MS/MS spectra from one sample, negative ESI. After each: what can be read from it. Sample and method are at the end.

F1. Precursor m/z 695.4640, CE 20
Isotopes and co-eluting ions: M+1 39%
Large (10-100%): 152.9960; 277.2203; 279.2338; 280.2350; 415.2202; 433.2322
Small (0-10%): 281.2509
Lipid: PA 18:2_18:2 (C39H69O8P, [M-H]-). Double-bond positions are not determined. Observed at 4.1 min.

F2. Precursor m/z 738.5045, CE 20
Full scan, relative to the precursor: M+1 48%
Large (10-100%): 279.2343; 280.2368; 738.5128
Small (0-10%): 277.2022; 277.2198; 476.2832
Lipid: PE 18:2_18:2 (C41H74NO8P, [M-H]-). Chain lengths come from the fragments; sn-positions and double-bond positions are open. Observed at 4.1 min.

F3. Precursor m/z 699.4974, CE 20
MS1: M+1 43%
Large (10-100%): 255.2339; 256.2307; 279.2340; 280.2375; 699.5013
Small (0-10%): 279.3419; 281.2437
Fragment formulas: 279.2340 C18H31O2-, 255.2339 C16H31O2-. C39H72O8P-; most likely C39H73O8P as [M-H]-. No structure assigned. Likely class: Glycerophospholipids. Estimated probability 0.98. Observed at 4.1 min.
Chance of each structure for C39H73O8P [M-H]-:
  CCCCCC=CCC=CCCCCCCCC(=O)OCC(COP(=O)(O)OCC)OC(=O)CCCCCCCCCCCCCCC (0.30)
  1-palmitoyl-2-linoleoyl-glycero-3-phosphoethanol, CCCCCC=CCC=CCCCCCCCC(=O)OC(COC(=O)CCCCCCCCCCCCCCC)COP(=O)(O)OCC (0.29)
  CCCCC=CCC=CCCCCCCCC(=O)OC(COC(=O)CCCCCCCCCCCCCCCC)COP(=O)(O)OCC (0.06)
  CCCCCC=CCC=CCCCCCCCC(=O)OC(COC(=O)C(C)CCCCCCCCCCCCC)COP(=O)(O)OCC (0.05)
  none of these (0.30)

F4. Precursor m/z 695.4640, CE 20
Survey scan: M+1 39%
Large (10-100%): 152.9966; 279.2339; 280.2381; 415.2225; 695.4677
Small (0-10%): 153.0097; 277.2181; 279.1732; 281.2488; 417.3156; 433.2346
PA 18:2_18:2, C39H69O8P, [M-H]-; phosphatidic acid by its class-specific fragments. Chain lengths come from the fragments; sn-positions and double-bond positions are open. Observed at 4.1 min.

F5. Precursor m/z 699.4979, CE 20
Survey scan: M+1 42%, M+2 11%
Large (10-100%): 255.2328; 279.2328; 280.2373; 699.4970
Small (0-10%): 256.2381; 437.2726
C39H72O8P-; most likely C39H73O8P as [M-H]-. No structure assigned. Likely class: Glycerophospholipids. Estimated probability 0.99. Observed at 4.1 min.
Chance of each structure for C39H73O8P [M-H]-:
  CCCCCC=CCC=CCCCCCCCC(=O)OCC(COP(=O)(O)OCC)OC(=O)CCCCCCCCCCCCCCC (0.30)
  1-palmitoyl-2-linoleoyl-glycero-3-phosphoethanol, CCCCCC=CCC=CCCCCCCCC(=O)OC(COC(=O)CCCCCCCCCCCCCCC)COP(=O)(O)OCC (0.29)
  CCCCC=CCC=CCCCCCCCC(=O)OC(COC(=O)CCCCCCCCCCCCCCCC)COP(=O)(O)OCC (0.06)
  CCCCCC=CCC=CCCCCCCCC(=O)OC(COC(=O)C(C)CCCCCCCCCCCCC)COP(=O)(O)OCC (0.05)
  none of these (0.30)

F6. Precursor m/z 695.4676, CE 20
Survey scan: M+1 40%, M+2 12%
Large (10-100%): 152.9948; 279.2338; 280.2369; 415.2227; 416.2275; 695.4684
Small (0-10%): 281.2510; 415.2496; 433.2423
Lipid: PA 18:2_18:2 (C39H69O8P, [M-H]-). Observed at 4.1 min.

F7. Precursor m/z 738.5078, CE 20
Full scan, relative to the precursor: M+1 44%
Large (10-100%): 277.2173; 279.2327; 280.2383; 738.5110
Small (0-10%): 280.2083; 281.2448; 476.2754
Assigned ions: 476.2754 C23H43NO7P-, 279.2327 C18H31O2-, 277.2173 C18H29O2-. C41H73NO8P-; most likely C41H74NO8P as [M-H]-. No structure assigned. Likely class: Glycerophospholipids. Estimated probability 0.98. Observed at 4.1 min.

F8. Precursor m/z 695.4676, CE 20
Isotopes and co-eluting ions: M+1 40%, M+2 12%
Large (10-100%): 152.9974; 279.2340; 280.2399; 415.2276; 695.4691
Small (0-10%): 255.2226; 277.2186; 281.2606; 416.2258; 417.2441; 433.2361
C39H68O8P-; most likely C39H69O8P as [M-H]-. No structure assigned. Likely class: Glycerophospholipids. Estimated probability 0.98. Observed at 4.1 min.

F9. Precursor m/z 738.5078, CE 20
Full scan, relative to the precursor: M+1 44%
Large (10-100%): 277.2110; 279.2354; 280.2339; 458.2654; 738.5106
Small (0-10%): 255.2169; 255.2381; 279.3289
Level 3: PE 18:2_18:2 | C41H74NO8P | [M-H]-. Double-bond positions are not determined. Observed at 4.1 min.

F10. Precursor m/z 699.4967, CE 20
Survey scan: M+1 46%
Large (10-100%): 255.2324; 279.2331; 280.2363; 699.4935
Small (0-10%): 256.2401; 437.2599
C39H72O8P-; most likely C39H73O8P as [M-H]-. No structure assigned. Likely class: Glycerophospholipids. Estimated probability 0.98. Observed at 4.1 min.
Chance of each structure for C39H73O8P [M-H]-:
  CCCCCC=CCC=CCCCCCCCC(=O)OCC(COP(=O)(O)OCC)OC(=O)CCCCCCCCCCCCCCC (0.30)
  1-palmitoyl-2-linoleoyl-glycero-3-phosphoethanol, CCCCCC=CCC=CCCCCCCCC(=O)OC(COC(=O)CCCCCCCCCCCCCCC)COP(=O)(O)OCC (0.29)
  CCCCC=CCC=CCCCCCCCC(=O)OC(COC(=O)CCCCCCCCCCCCCCCC)COP(=O)(O)OCC (0.06)
  CCCCCC=CCC=CCCCCCCCC(=O)OC(COC(=O)C(C)CCCCCCCCCCCCC)COP(=O)(O)OCC (0.05)
  none of these (0.30)

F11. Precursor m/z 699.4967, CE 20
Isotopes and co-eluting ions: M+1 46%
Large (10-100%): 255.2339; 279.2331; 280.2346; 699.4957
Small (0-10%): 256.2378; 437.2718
Peaks explained: 279.2331 C18H31O2-, 255.2339 C16H31O2-. C39H72O8P-; most likely C39H73O8P as [M-H]-. No structure assigned. Likely class: Glycerophospholipids. Estimated probability 0.99. Observed at 4.1 min.
Chance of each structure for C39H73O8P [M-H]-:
  CCCCCC=CCC=CCCCCCCCC(=O)OCC(COP(=O)(O)OCC)OC(=O)CCCCCCCCCCCCCCC (0.30)
  1-palmitoyl-2-linoleoyl-glycero-3-phosphoethanol, CCCCCC=CCC=CCCCCCCCC(=O)OC(COC(=O)CCCCCCCCCCCCCCC)COP(=O)(O)OCC (0.29)
  CCCCC=CCC=CCCCCCCCC(=O)OC(COC(=O)CCCCCCCCCCCCCCCC)COP(=O)(O)OCC (0.06)
  CCCCCC=CCC=CCCCCCCCC(=O)OC(COC(=O)C(C)CCCCCCCCCCCCC)COP(=O)(O)OCC (0.05)
  none of these (0.30)

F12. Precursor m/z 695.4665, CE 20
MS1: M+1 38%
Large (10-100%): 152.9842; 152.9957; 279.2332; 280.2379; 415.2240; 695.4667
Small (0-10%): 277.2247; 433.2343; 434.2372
Fragments are those of a phosphatidic acid. Mass fits PA 18:2_18:2, C39H69O8P, as [M-H]-. Observed at 4.1 min.

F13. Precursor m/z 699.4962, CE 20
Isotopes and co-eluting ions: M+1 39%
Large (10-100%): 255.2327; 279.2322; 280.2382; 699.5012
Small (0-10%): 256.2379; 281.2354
C39H72O8P-; most likely C39H73O8P as [M-H]-. No structure assigned. Likely class: Glycerophospholipids. Estimated probability 0.99. Observed at 4.1 min.
Chance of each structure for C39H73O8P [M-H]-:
  CCCCCC=CCC=CCCCCCCCC(=O)OCC(COP(=O)(O)OCC)OC(=O)CCCCCCCCCCCCCCC (0.30)
  1-palmitoyl-2-linoleoyl-glycero-3-phosphoethanol, CCCCCC=CCC=CCCCCCCCC(=O)OC(COC(=O)CCCCCCCCCCCCCCC)COP(=O)(O)OCC (0.29)
  CCCCC=CCC=CCCCCCCCC(=O)OC(COC(=O)CCCCCCCCCCCCCCCC)COP(=O)(O)OCC (0.06)
  CCCCCC=CCC=CCCCCCCCC(=O)OC(COC(=O)C(C)CCCCCCCCCCCCC)COP(=O)(O)OCC (0.05)
  none of these (0.30)

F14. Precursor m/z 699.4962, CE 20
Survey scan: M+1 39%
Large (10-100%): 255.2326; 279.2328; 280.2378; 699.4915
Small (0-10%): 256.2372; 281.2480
C39H72O8P-; most likely C39H73O8P as [M-H]-. No structure assigned. Likely class: Glycerophospholipids. Estimated probability 0.98. Observed at 4.1 min.
Chance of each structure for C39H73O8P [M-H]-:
  CCCCCC=CCC=CCCCCCCCC(=O)OCC(COP(=O)(O)OCC)OC(=O)CCCCCCCCCCCCCCC (0.30)
  1-palmitoyl-2-linoleoyl-glycero-3-phosphoethanol, CCCCCC=CCC=CCCCCCCCC(=O)OC(COC(=O)CCCCCCCCCCCCCCC)COP(=O)(O)OCC (0.29)
  CCCCC=CCC=CCCCCCCCC(=O)OC(COC(=O)CCCCCCCCCCCCCCCC)COP(=O)(O)OCC (0.06)
  CCCCCC=CCC=CCCCCCCCC(=O)OC(COC(=O)C(C)CCCCCCCCCCCCC)COP(=O)(O)OCC (0.05)
  none of these (0.30)

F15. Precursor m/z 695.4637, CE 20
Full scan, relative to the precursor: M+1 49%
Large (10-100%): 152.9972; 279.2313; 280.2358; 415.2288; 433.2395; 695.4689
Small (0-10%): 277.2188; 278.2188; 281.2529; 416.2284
phosphatidic acid; PA 18:2_18:2; C39H69O8P; [M-H]-. Chain lengths come from the fragments; sn-positions and double-bond positions are open. Observed at 4.1 min.

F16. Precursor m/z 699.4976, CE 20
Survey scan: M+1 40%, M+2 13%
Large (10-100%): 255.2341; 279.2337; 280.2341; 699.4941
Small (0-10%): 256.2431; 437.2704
Fragment formulas: 279.2337 C18H31O2-, 255.2341 C16H31O2-. C39H72O8P-; most likely C39H73O8P as [M-H]-. No structure assigned. Likely class: Glycerophospholipids. Estimated probability 0.98. Observed at 4.1 min.
Chance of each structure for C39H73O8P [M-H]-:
  CCCCCC=CCC=CCCCCCCCC(=O)OCC(COP(=O)(O)OCC)OC(=O)CCCCCCCCCCCCCCC (0.30)
  1-palmitoyl-2-linoleoyl-glycero-3-phosphoethanol, CCCCCC=CCC=CCCCCCCCC(=O)OC(COC(=O)CCCCCCCCCCCCCCC)COP(=O)(O)OCC (0.29)
  CCCCC=CCC=CCCCCCCCC(=O)OC(COC(=O)CCCCCCCCCCCCCCCC)COP(=O)(O)OCC (0.06)
  CCCCCC=CCC=CCCCCCCCC(=O)OC(COC(=O)C(C)CCCCCCCCCCCCC)COP(=O)(O)OCC (0.05)
  none of these (0.30)

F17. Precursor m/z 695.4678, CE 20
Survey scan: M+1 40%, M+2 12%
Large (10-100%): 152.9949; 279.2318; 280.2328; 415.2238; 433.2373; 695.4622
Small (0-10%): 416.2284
Main product ions: 433.2373 C21H38O7P-, 415.2238 C21H36O6P-, 279.2318 C18H31O2-, 152.9949 C3H6O5P-. phosphatidic acid; PA 18:2_18:2; C39H69O8P; [M-H]-. Double-bond positions are not determined. Observed at 4.1 min.

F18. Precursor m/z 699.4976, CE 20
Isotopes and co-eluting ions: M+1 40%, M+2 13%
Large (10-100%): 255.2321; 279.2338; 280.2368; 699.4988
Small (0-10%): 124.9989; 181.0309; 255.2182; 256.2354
Ion formula probably C39H72O8P-. This ion alone may not settle the call. Estimated probability 0.89. Observed at 4.1 min.

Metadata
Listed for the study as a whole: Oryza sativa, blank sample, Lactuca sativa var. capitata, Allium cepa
Instrument: Waters Xevo G2 Q-Tof
Run details: organism: Lindera praecox; tissue: fruit
Data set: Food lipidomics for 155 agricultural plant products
